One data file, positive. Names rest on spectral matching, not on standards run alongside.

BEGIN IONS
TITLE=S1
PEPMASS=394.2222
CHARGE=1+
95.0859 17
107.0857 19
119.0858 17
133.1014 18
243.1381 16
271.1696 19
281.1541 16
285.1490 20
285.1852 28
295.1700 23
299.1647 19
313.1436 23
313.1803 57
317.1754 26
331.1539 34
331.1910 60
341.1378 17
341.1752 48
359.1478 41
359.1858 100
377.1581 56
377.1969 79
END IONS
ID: Ion C21H32NO6+, likely [M+NH4]+ of C21H28O6; structure open. Confidence 0.97. It comes off at 7.7 min.
Assigned peaks: 377.1969 C21H29O6+ loss of NH3; 359.1858 C21H27O5+ loss of H2O + NH3; 341.1752 C21H25O4+ loss of 2 H2O + NH3; 331.1910 C20H27O4+ loss of CH5NO2; 317.1754 C19H25O4+ loss of C2H7NO2; 313.1803 C20H25O3+ loss of CH7NO3; 313.1436 C19H21O4+ loss of C2H11NO2; 299.1647 C19H23O3+ loss of C2H9NO3; 295.1700 C20H23O2+ loss of CH9NO4; 285.1852 C19H25O2+ loss of C2H7NO4; 285.1490 C18H21O3+ loss of C3H11NO3; 281.1541 C19H21O2+ loss of C2H11NO4; 271.1696 C18H23O2+ loss of C3H9NO4; 243.1381 C16H19O2+ loss of C5H13NO4; 119.0858 C9H11+; 107.0857 C8H11+; 95.0859 C7H11+

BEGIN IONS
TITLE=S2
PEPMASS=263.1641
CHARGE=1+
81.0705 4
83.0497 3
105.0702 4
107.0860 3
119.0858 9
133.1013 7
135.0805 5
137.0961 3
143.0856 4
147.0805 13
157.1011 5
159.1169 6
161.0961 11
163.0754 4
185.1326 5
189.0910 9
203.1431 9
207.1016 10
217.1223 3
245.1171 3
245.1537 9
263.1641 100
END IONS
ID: Composition C16H23O3+; not identified further. Confidence 1.00. It comes off at 8.0 min.
Assigned peaks: 263.1641 C16H23O3+ precursor; 245.1537 C16H21O2+ loss of H2O; 217.1223 C14H17O2+ loss of C2H6O; 207.1016 C12H15O3+ loss of C4H8; 203.1431 C14H19O+ loss of C2H4O2; 189.0910 C12H13O2+ loss of C4H10O; 185.1326 C14H17+ loss of C2H6O3; 163.0754 C10H11O2+ loss of C6H12O; 161.0961 C11H13O+ loss of C5H10O2; 159.1169 C12H15+ loss of C4H8O3; 157.1011 C12H13+ loss of C4H10O3; 147.0805 C10H11O+ loss of C6H12O2; 143.0856 C11H11+ loss of C5H12O3; 137.0961 C9H13O+ loss of C7H10O2; 135.0805 C9H11O+ loss of C7H12O2; 119.0858 C9H11+ loss of C7H12O3; 107.0860 C8H11+ loss of C8H12O3; 105.0702 C8H9+ loss of C8H14O3; 83.0497 C5H7O+ loss of C11H16O2; 81.0705 C6H9+ loss of C10H14O3

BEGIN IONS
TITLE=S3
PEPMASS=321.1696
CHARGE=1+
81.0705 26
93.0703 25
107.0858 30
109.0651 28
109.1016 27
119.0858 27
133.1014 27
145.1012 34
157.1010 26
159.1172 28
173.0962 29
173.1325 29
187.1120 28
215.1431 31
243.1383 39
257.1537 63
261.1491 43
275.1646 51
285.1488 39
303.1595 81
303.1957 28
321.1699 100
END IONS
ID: Ion C18H25O5+, likely [M+H]+ of C18H24O5; structure open. Confidence 0.90. It comes off at 7.6 min.
Assigned peaks: 321.1699 C18H25O5+ precursor; 303.1595 C18H23O4+ loss of H2O; 285.1488 C18H21O3+ loss of 2 H2O; 275.1646 C17H23O3+ loss of CH2O2; 261.1491 C16H21O3+ loss of C2H4O2; 257.1537 C17H21O2+ loss of CH2O2 + H2O; 243.1383 C16H19O2+ loss of C2H6O3; 215.1431 C15H19O+ loss of C3H6O4; 187.1120 C13H15O+ loss of C5H10O4; 173.1325 C13H17+ loss of C5H8O5; 173.0962 C12H13O+ loss of C6H12O4; 159.1172 C12H15+ loss of C6H10O5; 157.1010 C12H13+ loss of C6H12O5; 119.0858 C9H11+; 109.1016 C8H13+; 109.0651 C7H9O+; 107.0858 C8H11+; 93.0703 C7H9+; 81.0705 C6H9+

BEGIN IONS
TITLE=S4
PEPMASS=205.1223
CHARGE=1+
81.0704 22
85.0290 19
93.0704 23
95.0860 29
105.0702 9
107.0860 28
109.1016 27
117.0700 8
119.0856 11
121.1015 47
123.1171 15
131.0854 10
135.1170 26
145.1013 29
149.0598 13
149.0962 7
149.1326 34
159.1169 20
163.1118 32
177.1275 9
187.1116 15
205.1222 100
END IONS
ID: Composition C13H17O2+; not identified further. Confidence 0.99. It comes off at 7.9 min.
Assigned peaks: 205.1222 C13H17O2+ precursor; 187.1116 C13H15O+ loss of H2O; 177.1275 C12H17O+ loss of CO; 163.1118 C11H15O+ loss of C2H2O; 159.1169 C12H15+ loss of CH2O2; 149.1326 C11H17+ loss of C2O2; 149.0962 C10H13O+ loss of C3H4O; 149.0598 C9H9O2+ loss of C4H8; 135.1170 C10H15+ loss of C3H2O2; 131.0854 C10H11+ loss of C3H6O2; 123.1171 C9H15+ loss of C4H2O2; 119.0856 C9H11+ loss of C4H6O2; 117.0700 C9H9+ loss of C4H8O2; 109.1016 C8H13+ loss of C5H4O2; 107.0860 C8H11+ loss of C5H6O2; 105.0702 C8H9+ loss of C5H8O2; 95.0860 C7H11+ loss of C6H6O2; 93.0704 C7H9+ loss of C6H8O2; 85.0290 C4H5O2+ loss of C9H12; 81.0704 C6H9+ loss of C7H8O2

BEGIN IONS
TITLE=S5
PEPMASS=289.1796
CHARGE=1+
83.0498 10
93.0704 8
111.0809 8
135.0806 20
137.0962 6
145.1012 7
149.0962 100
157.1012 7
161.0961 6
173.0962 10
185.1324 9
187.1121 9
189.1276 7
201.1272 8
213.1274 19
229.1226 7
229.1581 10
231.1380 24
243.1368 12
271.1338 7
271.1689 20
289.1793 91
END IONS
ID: Composition C18H25O3+; not identified further. Confidence 1.00. It comes off at 7.5 min.
Assigned peaks: 289.1793 C18H25O3+ precursor; 231.1380 C15H19O2+ loss of C3H6O; 229.1226 C15H17O2+ loss of C3H8O; 213.1274 C15H17O+ loss of C3H8O2; 201.1272 C14H17O+ loss of C4H8O2; 189.1276 C13H17O+ loss of C5H8O2; 187.1121 C13H15O+ loss of C5H10O2; 185.1324 C14H17+ loss of C4H8O3; 173.0962 C12H13O+ loss of C6H12O2; 161.0961 C11H13O+ loss of C7H12O2; 157.1012 C12H13+ loss of C6H12O3; 149.0962 C10H13O+ loss of C8H12O2; 137.0962 C9H13O+ loss of C9H12O2; 135.0806 C9H11O+ loss of C9H14O2; 111.0809 C7H11O+ loss of C11H14O2; 93.0704 C7H9+ loss of C11H16O3; 83.0498 C5H7O+

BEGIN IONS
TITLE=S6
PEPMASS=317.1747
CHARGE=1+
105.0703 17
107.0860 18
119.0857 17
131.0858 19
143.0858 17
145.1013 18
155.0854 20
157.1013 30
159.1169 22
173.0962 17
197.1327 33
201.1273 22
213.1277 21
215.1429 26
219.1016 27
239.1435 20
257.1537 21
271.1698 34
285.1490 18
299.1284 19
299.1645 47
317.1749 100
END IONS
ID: Composition C19H25O4+; not identified further. Confidence 1.00. It comes off at 7.7 min.
Assigned peaks: 317.1749 C19H25O4+ precursor; 299.1645 C19H23O3+ loss of H2O; 285.1490 C18H21O3+ loss of CH4O; 271.1698 C18H23O2+ loss of CH2O2; 257.1537 C17H21O2+ loss of C2H4O2; 239.1435 C17H19O+ loss of C2H6O3; 219.1016 C13H15O3+ loss of C6H10O; 215.1429 C15H19O+ loss of C4H6O3; 213.1277 C15H17O+ loss of C4H8O3; 201.1273 C14H17O+ loss of C5H8O3; 197.1327 C15H17+ loss of C4H8O4; 173.0962 C12H13O+ loss of C7H12O3; 159.1169 C12H15+ loss of C7H10O4; 157.1013 C12H13+ loss of C7H12O4; 155.0854 C12H11+ loss of C7H14O4; 143.0858 C11H11+ loss of C8H14O4; 131.0858 C10H11+ loss of C9H14O4; 119.0857 C9H11+ loss of C10H14O4; 107.0860 C8H11+; 105.0703 C8H9+

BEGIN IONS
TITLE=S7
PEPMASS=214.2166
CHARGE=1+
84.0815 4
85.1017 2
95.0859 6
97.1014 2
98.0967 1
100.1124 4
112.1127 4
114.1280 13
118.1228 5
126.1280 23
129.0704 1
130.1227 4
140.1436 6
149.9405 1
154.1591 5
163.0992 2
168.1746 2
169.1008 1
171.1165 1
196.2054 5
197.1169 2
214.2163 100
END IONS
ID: Ion C13H28NO+, likely [M+H]+ of C13H27NO; structure open. Confidence 0.85. It comes off at 7.8 min.
Assigned peaks: 214.2163 C13H28NO+ precursor; 168.1746 C11H22N+ loss of C2H6O; 154.1591 C10H20N+ loss of C3H8O; 140.1436 C9H18N+ loss of C4H10O; 130.1227 C7H16NO+ loss of C6H12; 126.1280 C8H16N+ loss of C5H12O; 118.1228 C6H16NO+ loss of C7H12; 114.1280 C7H16N+ loss of C6H12O; 112.1127 C7H14N+ loss of C6H14O; 100.1124 C6H14N+ loss of C7H14O; 98.0967 C6H12N+ loss of C7H16O; 97.1014 C7H13+ loss of C6H15NO; 95.0859 C7H11+ loss of C6H17NO; 85.1017 C6H13+ loss of C7H15NO; 84.0815 C5H10N+ loss of C8H18O

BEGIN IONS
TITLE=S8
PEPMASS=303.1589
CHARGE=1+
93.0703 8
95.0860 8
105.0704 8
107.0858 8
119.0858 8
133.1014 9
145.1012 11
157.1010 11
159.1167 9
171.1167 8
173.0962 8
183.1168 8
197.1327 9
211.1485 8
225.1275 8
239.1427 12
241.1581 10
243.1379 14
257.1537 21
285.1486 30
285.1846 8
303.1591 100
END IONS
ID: Composition C18H23O4+; not identified further. Confidence 1.00. It comes off at 7.9 min.
Assigned peaks: 303.1591 C18H23O4+ precursor; 285.1486 C18H21O3+ loss of H2O; 257.1537 C17H21O2+ loss of CH2O2; 243.1379 C16H19O2+ loss of C2H4O2; 225.1275 C16H17O+ loss of C2H6O3; 211.1485 C16H19+ loss of C2H4O4; 197.1327 C15H17+ loss of C3H6O4; 183.1168 C14H15+ loss of C4H8O4; 173.0962 C12H13O+ loss of C6H10O3; 171.1167 C13H15+ loss of C5H8O4; 159.1167 C12H15+ loss of C6H8O4; 157.1010 C12H13+ loss of C6H10O4; 119.0858 C9H11+ loss of C9H12O4; 107.0858 C8H11+ loss of C10H12O4; 105.0704 C8H9+ loss of C10H14O4; 95.0860 C7H11+; 93.0703 C7H9+

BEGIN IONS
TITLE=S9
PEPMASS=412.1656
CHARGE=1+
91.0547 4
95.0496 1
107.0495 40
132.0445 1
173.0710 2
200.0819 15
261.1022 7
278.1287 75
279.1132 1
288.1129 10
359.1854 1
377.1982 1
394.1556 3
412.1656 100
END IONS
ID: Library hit: Coelenteramide; C25H21N3O3; [M+H]+; OC(Cc1ccc(O)cc1)=Nc1ncc(-c2ccc(O)cc2)nc1Cc1ccccc1. (Benzene and substituted derivatives). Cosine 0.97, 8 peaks. It comes off at 7.9 min.
Assigned peaks: 412.1656 C25H22N3O3+ precursor; 394.1556 C25H20N3O2+ loss of H2O; 279.1132 C17H15N2O2+ loss of C8H7NO; 278.1287 C17H16N3O+ loss of C8H6O2; 261.1022 C17H13N2O+ loss of C8H9NO2; 200.0819 C11H10N3O+; 107.0495 C7H7O+ hydroxybenzyl; 91.0547 C7H7+ benzyl/tropylium

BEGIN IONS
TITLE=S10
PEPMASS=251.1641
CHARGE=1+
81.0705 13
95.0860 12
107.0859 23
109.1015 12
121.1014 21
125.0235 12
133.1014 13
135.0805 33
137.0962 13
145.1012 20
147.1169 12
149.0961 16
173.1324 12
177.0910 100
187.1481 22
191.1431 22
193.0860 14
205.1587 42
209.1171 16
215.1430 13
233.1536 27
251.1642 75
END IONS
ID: Ion C15H23O3+, likely [M+H]+ of C15H22O3; structure open. Confidence 0.93. It comes off at 7.7 min.
Assigned peaks: 251.1642 C15H23O3+ precursor; 233.1536 C15H21O2+ loss of H2O; 215.1430 C15H19O+ loss of 2 H2O; 209.1171 C12H17O3+ loss of C3H6; 205.1587 C14H21O+ loss of CH2O2; 193.0860 C11H13O3+ loss of C4H10; 191.1431 C13H19O+ loss of C2H4O2; 187.1481 C14H19+ loss of CH2O2 + H2O; 177.0910 C11H13O2+ loss of C4H10O; 173.1324 C13H17+ loss of C2H6O3; 149.0961 C10H13O+ loss of C5H10O2; 147.1169 C11H15+ loss of C4H8O3; 137.0962 C9H13O+ loss of C6H10O2; 135.0805 C9H11O+ loss of C6H12O2; 125.0235 C6H5O3+ loss of C9H18; 109.1015 C8H13+ loss of C7H10O3; 107.0859 C8H11+ loss of C7H12O3; 95.0860 C7H11+ loss of C8H12O3; 81.0705 C6H9+ loss of C9H14O3

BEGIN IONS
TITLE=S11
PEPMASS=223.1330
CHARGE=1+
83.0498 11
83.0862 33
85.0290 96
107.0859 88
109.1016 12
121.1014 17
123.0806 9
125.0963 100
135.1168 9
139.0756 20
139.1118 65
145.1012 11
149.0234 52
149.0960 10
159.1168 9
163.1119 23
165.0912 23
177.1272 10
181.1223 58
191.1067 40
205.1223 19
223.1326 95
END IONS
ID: Composition C13H19O3+; not identified further. Confidence 1.00. It comes off at 7.9 min.
Assigned peaks: 223.1326 C13H19O3+ precursor; 205.1223 C13H17O2+ loss of H2O; 191.1067 C12H15O2+ loss of CH4O; 181.1223 C11H17O2+ loss of C2H2O; 177.1272 C12H17O+ loss of CH2O2; 165.0912 C10H13O2+ loss of C3H6O; 163.1119 C11H15O+ loss of C2H4O2; 159.1168 C12H15+ loss of CH2O2 + H2O; 149.0960 C10H13O+ loss of C3H6O2; 139.1118 C9H15O+ loss of C4H4O2; 139.0756 C8H11O2+ loss of C5H8O; 135.1168 C10H15+ loss of C3H4O3; 125.0963 C8H13O+ loss of C5H6O2; 123.0806 C8H11O+ loss of C5H8O2; 109.1016 C8H13+ loss of C5H6O3; 107.0859 C8H11+ loss of C5H8O3; 85.0290 C4H5O2+ loss of C9H14O; 83.0862 C6H11+ loss of C7H8O3; 83.0498 C5H7O+ loss of C8H12O2

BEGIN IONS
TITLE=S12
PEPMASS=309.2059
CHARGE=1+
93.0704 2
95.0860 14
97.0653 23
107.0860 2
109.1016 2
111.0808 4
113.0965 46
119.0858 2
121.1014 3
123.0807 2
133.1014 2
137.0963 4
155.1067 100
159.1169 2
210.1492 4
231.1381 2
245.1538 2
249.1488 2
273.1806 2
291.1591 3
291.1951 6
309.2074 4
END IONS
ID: Composition C18H29O4+; not identified further. Confidence 1.00. It comes off at 7.9 min.
Assigned peaks: 309.2074 C18H29O4+ precursor; 155.1067 C9H15O2+ loss of C9H14O2; 113.0965 C7H13O+ loss of C11H16O3; 111.0808 C7H11O+ loss of C11H18O3; 97.0653 C6H9O+; 95.0860 C7H11+

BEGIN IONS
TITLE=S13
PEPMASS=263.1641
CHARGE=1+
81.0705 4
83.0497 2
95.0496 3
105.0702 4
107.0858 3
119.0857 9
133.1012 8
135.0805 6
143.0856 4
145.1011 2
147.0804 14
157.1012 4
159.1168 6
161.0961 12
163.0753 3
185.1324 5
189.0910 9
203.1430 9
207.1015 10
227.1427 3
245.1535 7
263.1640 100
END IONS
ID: Composition C16H23O3+; not identified further. Confidence 1.00. It comes off at 7.6 min.
Assigned peaks: 263.1640 C16H23O3+ precursor; 245.1535 C16H21O2+ loss of H2O; 207.1015 C12H15O3+ loss of C4H8; 203.1430 C14H19O+ loss of C2H4O2; 189.0910 C12H13O2+ loss of C4H10O; 185.1324 C14H17+ loss of C2H6O3; 163.0753 C10H11O2+ loss of C6H12O; 161.0961 C11H13O+ loss of C5H10O2; 159.1168 C12H15+ loss of C4H8O3; 157.1012 C12H13+ loss of C4H10O3; 147.0804 C10H11O+ loss of C6H12O2; 143.0856 C11H11+ loss of C5H12O3; 135.0805 C9H11O+ loss of C7H12O2; 119.0857 C9H11+ loss of C7H12O3; 107.0858 C8H11+ loss of C8H12O3; 105.0702 C8H9+ loss of C8H14O3; 95.0496 C6H7O+ loss of C10H16O2; 83.0497 C5H7O+ loss of C11H16O2; 81.0705 C6H9+ loss of C10H14O3

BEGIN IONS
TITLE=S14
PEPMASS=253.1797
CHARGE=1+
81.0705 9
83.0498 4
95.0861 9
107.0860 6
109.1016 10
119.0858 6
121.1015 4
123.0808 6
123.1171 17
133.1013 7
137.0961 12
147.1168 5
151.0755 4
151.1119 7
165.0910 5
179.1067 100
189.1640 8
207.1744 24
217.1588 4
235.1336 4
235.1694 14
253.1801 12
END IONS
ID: Ion C15H25O3+, likely [M+H]+ of C15H24O3; structure open. Confidence 0.96. It comes off at 7.8 min.
Assigned peaks: 253.1801 C15H25O3+ precursor; 235.1694 C15H23O2+ loss of H2O; 207.1744 C14H23O+ loss of CH2O2; 189.1640 C14H21+ loss of CH2O2 + H2O; 179.1067 C11H15O2+ loss of C4H10O; 165.0910 C10H13O2+ loss of C5H12O; 151.1119 C10H15O+ loss of C5H10O2; 151.0755 C9H11O2+ loss of C6H14O; 147.1168 C11H15+ loss of C4H10O3; 137.0961 C9H13O+ loss of C6H12O2; 123.1171 C9H15+ loss of C6H10O3; 123.0808 C8H11O+ loss of C7H14O2; 119.0858 C9H11+ loss of C6H14O3; 109.1016 C8H13+ loss of C7H12O3; 107.0860 C8H11+ loss of C7H14O3; 95.0861 C7H11+ loss of C8H14O3; 81.0705 C6H9+ loss of C9H16O3

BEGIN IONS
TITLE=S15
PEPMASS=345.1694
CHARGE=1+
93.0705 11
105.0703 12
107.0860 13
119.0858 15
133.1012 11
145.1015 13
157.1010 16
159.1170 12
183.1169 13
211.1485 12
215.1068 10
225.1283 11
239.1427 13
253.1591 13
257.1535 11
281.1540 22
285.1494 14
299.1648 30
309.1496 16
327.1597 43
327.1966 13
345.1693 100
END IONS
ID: Composition C20H25O5+; not identified further. Confidence 1.00. It comes off at 7.8 min.
Assigned peaks: 345.1693 C20H25O5+ precursor; 327.1597 C20H23O4+ loss of H2O; 309.1496 C20H21O3+ loss of 2 H2O; 299.1648 C19H23O3+ loss of CH2O2; 285.1494 C18H21O3+ loss of C2H4O2; 281.1540 C19H21O2+ loss of CH2O2 + H2O; 257.1535 C17H21O2+ loss of C3H4O3; 253.1591 C18H21O+ loss of C2H4O4; 225.1283 C16H17O+ loss of C4H8O4; 215.1068 C14H15O2+ loss of C6H10O3; 211.1485 C16H19+ loss of C4H6O5; 183.1169 C14H15+ loss of C6H10O5; 159.1170 C12H15+ loss of C8H10O5; 157.1010 C12H13+ loss of C8H12O5; 119.0858 C9H11+; 107.0860 C8H11+; 105.0703 C8H9+; 93.0705 C7H9+

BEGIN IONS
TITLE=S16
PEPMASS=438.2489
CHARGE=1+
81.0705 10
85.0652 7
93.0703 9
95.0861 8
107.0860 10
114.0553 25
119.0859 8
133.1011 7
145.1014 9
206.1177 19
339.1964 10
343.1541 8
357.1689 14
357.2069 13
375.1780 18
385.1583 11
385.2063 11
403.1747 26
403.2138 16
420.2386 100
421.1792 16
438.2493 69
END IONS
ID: Composition C23H36NO7+; not identified further. Confidence 0.96. It comes off at 7.6 min.
Assigned peaks: 438.2493 C23H36NO7+ precursor; 420.2386 C23H34NO6+ loss of H2O; 403.2138 C23H31O6+ loss of H2O + NH3; 357.2069 C22H29O4+ loss of CH7NO3; 343.1541 C20H23O5+ loss of C3H13NO2; 339.1964 C22H27O3+ loss of CH9NO4; 206.1177 C12H16NO2+; 119.0859 C9H11+; 107.0860 C8H11+; 95.0861 C7H11+; 93.0703 C7H9+; 85.0652 C5H9O+; 81.0705 C6H9+

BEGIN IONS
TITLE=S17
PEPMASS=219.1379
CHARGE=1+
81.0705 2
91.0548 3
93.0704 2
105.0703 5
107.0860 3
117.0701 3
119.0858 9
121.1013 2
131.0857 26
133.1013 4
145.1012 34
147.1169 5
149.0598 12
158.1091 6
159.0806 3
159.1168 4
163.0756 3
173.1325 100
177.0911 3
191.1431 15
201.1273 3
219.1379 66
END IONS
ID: Composition C14H19O2+; not identified further. Confidence 1.00. It comes off at 7.8 min.
Assigned peaks: 219.1379 C14H19O2+ precursor; 191.1431 C13H19O+ loss of CO; 173.1325 C13H17+ loss of CH2O2; 159.1168 C12H15+ loss of C2H4O2; 149.0598 C9H9O2+ loss of C5H10; 147.1169 C11H15+ loss of C3H4O2; 131.0857 C10H11+ loss of C4H8O2; 119.0858 C9H11+ loss of C5H8O2; 105.0703 C8H9+ loss of C6H10O2

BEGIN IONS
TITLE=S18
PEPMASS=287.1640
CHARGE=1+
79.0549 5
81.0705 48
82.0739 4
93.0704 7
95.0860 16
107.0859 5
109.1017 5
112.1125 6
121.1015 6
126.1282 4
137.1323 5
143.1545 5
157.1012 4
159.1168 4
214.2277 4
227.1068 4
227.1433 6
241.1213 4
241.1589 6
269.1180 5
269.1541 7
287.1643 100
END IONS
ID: Composition C18H23O3+; not identified further. Confidence 0.99. It comes off at 7.9 min.
Assigned peaks: 287.1643 C18H23O3+ precursor; 269.1541 C18H21O2+ loss of H2O; 241.1589 C17H21O+ loss of CH2O2; 227.1433 C16H19O+ loss of C2H4O2; 227.1068 C15H15O2+ loss of C3H8O; 159.1168 C12H15+ loss of C6H8O3; 157.1012 C12H13+ loss of C6H10O3; 137.1323 C10H17+ loss of C8H6O3; 109.1017 C8H13+ loss of C10H10O3; 107.0859 C8H11+ loss of C10H12O3; 95.0860 C7H11+ loss of C11H12O3; 93.0704 C7H9+ loss of C11H14O3; 81.0705 C6H9+; 79.0549 C6H7+

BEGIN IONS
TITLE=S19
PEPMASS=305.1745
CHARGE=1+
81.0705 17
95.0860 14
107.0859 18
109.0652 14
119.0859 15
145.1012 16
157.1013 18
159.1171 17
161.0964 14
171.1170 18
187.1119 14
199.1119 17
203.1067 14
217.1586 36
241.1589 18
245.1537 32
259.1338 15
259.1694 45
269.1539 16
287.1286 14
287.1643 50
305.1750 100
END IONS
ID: Composition C18H25O4+; not identified further. Confidence 1.00. It comes off at 7.8 min.
Assigned peaks: 305.1750 C18H25O4+ precursor; 287.1643 C18H23O3+ loss of H2O; 269.1539 C18H21O2+ loss of 2 H2O; 259.1694 C17H23O2+ loss of CH2O2; 259.1338 C16H19O3+ loss of C2H6O; 245.1537 C16H21O2+ loss of C2H4O2; 241.1589 C17H21O+ loss of CH2O2 + H2O; 217.1586 C15H21O+ loss of C3H4O3; 203.1067 C13H15O2+ loss of C5H10O2; 199.1119 C14H15O+ loss of C4H10O3; 187.1119 C13H15O+ loss of C5H10O3; 171.1170 C13H15+ loss of C5H10O4; 161.0964 C11H13O+ loss of C7H12O3; 159.1171 C12H15+ loss of C6H10O4; 157.1013 C12H13+ loss of C6H12O4; 119.0859 C9H11+ loss of C9H14O4; 109.0652 C7H9O+ loss of C11H16O3; 107.0859 C8H11+ loss of C10H14O4; 95.0860 C7H11+; 81.0705 C6H9+

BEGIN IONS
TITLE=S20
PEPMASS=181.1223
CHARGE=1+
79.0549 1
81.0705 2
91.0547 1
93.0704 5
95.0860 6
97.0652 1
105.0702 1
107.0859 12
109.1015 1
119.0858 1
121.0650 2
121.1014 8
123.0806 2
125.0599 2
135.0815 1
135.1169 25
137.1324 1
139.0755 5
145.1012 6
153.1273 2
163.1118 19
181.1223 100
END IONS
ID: Putatively Dihydroactinidiolide (C11H16O2, [M+H]+): CC1(C)CCCC2(C)OC(=O)C=C12. Class: Benzofurans. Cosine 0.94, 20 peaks. It comes off at 7.8 min.
Assigned peaks: 181.1223 C11H17O2+ precursor; 163.1118 C11H15O+ loss of H2O; 153.1273 C10H17O+ loss of CO; 139.0755 C8H11O2+ loss of C3H6; 137.1324 C10H17+ loss of CO2; 135.1169 C10H15+ loss of CH2O2; 125.0599 C7H9O2+ loss of C4H8; 123.0806 C8H11O+ loss of C3H6O; 121.0650 C8H9O+ loss of C3H8O; 119.0858 C9H11+ loss of C2H6O2; 109.1015 C8H13+ loss of C3H4O2; 107.0859 C8H11+ loss of C3H6O2; 105.0702 C8H9+ loss of C3H8O2; 97.0652 C6H9O+ loss of C5H8O; 95.0860 C7H11+ loss of C4H6O2; 93.0704 C7H9+ loss of C4H8O2; 91.0547 C7H7+ loss of C4H10O2; 81.0705 C6H9+ loss of C5H8O2; 79.0549 C6H7+ loss of C5H10O2

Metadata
Source given for the study: environmental samples
Acquired on: Q Exactive
Preparation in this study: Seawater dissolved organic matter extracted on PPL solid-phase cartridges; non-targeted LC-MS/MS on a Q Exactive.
Sample metadata: setting: California Current Ecosystem, summer 2019; extract: PPL solid-phase extraction; material: seawater dissolved organic matter, PPL extract
Data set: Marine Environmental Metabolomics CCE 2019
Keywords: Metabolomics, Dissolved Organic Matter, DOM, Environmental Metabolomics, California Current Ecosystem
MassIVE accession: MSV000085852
